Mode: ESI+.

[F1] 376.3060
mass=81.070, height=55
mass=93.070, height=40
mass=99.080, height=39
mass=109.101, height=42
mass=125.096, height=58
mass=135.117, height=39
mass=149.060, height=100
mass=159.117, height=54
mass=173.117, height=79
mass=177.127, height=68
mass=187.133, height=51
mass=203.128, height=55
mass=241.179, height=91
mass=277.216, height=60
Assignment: C20H42NO5+; most likely C20H38O5 as [M+NH4]+. No structure assigned. Likely class: Fatty Acyls. (p = 0.96). Elutes at 5.0 min.
Fragment ions: 81.070 = C6H9+; 93.070 = C7H9+; 99.080 = C6H11O+; 109.101 = C8H13+; 125.096 = C8H13O+; 135.117 = C10H15+; 149.060 = C9H9O2+; 159.117 = C12H15+; 173.117 = C9H17O3+; 177.127 = C12H17O+; 187.133 = C10H19O3+; 203.128 = C10H19O4+; 277.216 = C18H29O2+ (loss of C2H13NO3)

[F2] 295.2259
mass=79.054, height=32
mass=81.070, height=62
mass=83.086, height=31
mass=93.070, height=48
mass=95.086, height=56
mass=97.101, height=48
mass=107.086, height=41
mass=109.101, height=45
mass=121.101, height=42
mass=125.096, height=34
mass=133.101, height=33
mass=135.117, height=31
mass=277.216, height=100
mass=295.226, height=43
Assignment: Ion formula C18H31O3+; adduct and structure open. (p = 1.00). Elutes at 5.0 min.
Fragment ions: 79.054 = C6H7+; 81.070 = C6H9+; 83.086 = C6H11+; 93.070 = C7H9+; 95.086 = C7H11+; 97.101 = C7H13+; 107.086 = C8H11+; 109.101 = C8H13+; 121.101 = C9H13+; 125.096 = C8H13O+; 133.101 = C10H13+; 135.117 = C10H15+; 277.216 = C18H29O2+ (loss of H2O); 295.226 = precursor

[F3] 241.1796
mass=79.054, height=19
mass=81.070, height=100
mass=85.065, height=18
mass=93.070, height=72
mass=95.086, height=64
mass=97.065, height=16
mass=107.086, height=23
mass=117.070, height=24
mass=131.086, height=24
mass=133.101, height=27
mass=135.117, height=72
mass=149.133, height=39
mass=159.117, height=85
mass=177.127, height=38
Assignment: Ion formula C14H25O3+; adduct and structure open. (p = 0.98). Elutes at 5.0 min.
Fragment ions: 79.054 = C6H7+; 81.070 = C6H9+; 85.065 = C5H9O+; 93.070 = C7H9+; 95.086 = C7H11+; 97.065 = C6H9O+; 107.086 = C8H11+; 117.070 = C9H9+; 131.086 = C10H11+; 135.117 = C10H15+; 149.133 = C11H17+ (loss of C3H8O3); 159.117 = C12H15+ (loss of C2H10O3); 177.127 = C12H17O+ (loss of C2H8O2)

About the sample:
Organism or sample type: Zea mays with Bacillus subtilis
Acquired on: Q-Exactive
Study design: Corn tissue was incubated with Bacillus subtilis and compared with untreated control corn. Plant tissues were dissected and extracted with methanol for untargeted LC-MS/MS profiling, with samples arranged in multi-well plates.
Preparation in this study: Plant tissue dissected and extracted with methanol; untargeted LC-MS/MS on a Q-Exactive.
Treatment: Bacillus subtilis inoculation
Extract: methanol
Material: corn plant tissue
Study: Corn-Bacillus Interaction V
